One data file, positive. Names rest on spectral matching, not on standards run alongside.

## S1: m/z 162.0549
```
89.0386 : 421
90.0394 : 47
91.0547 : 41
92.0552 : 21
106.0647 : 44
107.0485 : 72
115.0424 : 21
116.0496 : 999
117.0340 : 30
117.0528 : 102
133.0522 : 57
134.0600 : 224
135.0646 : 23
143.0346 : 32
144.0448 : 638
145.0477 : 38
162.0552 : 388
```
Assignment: Composition C9H8NO2+; not identified further. Likely class: Quinolines and derivatives. Estimated probability 1.00. Elutes at 2.3 min.

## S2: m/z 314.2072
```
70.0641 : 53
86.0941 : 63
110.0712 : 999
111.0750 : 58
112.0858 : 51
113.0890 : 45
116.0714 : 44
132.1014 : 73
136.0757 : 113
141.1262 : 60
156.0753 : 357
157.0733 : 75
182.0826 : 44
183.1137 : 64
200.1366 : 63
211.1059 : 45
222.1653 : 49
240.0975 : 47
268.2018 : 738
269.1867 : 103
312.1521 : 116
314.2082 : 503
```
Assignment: Composition C15H28N3O4+; not identified further. Estimated probability 0.99. Elutes at 1.6 min.

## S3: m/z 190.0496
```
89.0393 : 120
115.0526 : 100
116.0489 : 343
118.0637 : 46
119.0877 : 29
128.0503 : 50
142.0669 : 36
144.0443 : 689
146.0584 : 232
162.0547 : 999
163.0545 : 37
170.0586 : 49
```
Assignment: C10H7NO3, [M+H]+: Kynurenic acid or an isomer (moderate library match). O=C(O)c1cc(O)c2ccccc2n1 The isomer 1-oxo-1,2-dihydroisoquinoline-3-carboxylic acid (O=C(O)c1cc2ccccc2c(=O)[nH]1) fits about as well. Elutes at 2.1 min.

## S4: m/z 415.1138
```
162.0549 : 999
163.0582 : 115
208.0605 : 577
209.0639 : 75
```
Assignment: Composition C20H19N2O8+; not identified further. Estimated probability 0.98. Elutes at 2.3 min.

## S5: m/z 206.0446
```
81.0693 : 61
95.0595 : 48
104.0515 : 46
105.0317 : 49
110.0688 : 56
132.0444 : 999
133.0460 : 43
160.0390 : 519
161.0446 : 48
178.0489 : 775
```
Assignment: [M+H]+ of xanthurenic acid (C10H7NO4); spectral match. O=C(O)c1cc(=O)c2cccc(O)c2[nH]1. Elutes at 1.8 min.

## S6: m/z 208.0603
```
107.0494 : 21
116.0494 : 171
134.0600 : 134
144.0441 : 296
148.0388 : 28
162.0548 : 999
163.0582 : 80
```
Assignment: Composition C10H10NO4+; not identified further. Likely class: Indoles and derivatives. Estimated probability 1.00. Elutes at 2.2 min.

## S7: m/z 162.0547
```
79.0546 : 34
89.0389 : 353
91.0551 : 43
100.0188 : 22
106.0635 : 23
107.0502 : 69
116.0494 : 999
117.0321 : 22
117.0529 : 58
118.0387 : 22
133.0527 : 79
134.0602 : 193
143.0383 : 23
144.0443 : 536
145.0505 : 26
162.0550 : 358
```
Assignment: Composition C9H8NO2+; not identified further. Likely class: Quinolines and derivatives. Estimated probability 1.00. Elutes at 2.3 min.

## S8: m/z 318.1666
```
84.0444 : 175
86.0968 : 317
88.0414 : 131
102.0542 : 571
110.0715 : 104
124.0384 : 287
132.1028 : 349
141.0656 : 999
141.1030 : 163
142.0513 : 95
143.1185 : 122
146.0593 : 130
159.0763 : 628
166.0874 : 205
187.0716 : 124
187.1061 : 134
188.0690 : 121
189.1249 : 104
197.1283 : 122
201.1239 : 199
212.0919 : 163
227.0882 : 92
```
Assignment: C13H24N3O6+; most likely C13H23N3O6 as [M+H]+. No structure assigned. Likely class: Carboxylic acids and derivatives. Estimated probability 0.96. Elutes at 1.3 min.
Ranked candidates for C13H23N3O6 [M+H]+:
  Gly-Glu-Leu, CC(C)CC(NC(=O)C(CCC(=O)O)NC(=O)CN)C(=O)O: 0.11
  Gly-Glu-Ile, CCC(C)C(NC(=O)C(CCC(=O)O)NC(=O)CN)C(=O)O: 0.08
  not listed: 0.81

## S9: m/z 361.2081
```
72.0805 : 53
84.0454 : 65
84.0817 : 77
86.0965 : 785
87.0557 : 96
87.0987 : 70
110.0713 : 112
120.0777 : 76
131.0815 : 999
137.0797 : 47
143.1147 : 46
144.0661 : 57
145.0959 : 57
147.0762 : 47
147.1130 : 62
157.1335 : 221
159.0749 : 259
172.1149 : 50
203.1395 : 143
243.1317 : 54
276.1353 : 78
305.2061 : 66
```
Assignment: C15H29N4O6+; most likely C15H28N4O6 as [M+H]+. No structure assigned. Likely class: Polypeptides. Estimated probability 0.97. Elutes at 2.2 min.

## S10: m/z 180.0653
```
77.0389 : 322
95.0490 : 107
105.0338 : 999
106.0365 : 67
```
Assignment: Composition C9H10NO3+; not identified further. Likely class: Benzene and substituted derivatives. Estimated probability 1.00. Elutes at 2.0 min.

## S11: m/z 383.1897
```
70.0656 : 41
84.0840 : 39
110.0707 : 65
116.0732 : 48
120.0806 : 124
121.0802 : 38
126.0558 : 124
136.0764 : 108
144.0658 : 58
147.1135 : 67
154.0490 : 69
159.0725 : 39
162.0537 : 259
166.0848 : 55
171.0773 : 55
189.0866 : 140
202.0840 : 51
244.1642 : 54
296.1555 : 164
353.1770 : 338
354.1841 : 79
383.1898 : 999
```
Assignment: C15H28N4NaO6+; most likely C15H28N4O6 as [M+Na]+. No structure assigned. Likely class: Polypeptides. Another ion of the same compound would help confirm this. Estimated probability 0.92. Elutes at 2.2 min.

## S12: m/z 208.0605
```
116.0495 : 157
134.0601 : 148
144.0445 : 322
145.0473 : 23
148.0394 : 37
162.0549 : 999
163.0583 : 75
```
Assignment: Composition C10H10NO4+; not identified further. Estimated probability 1.00. Elutes at 2.2 min.

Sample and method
Species: Mus musculus
Acquired on: maXis
Study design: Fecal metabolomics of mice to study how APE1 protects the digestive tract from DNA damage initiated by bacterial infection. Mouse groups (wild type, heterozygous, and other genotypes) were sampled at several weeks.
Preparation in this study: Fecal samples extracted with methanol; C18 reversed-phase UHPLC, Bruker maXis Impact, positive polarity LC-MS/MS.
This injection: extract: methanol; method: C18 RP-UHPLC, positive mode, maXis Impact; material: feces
Dataset: SEED Mouse Fecal
Keywords: mouse, fecal, SEED
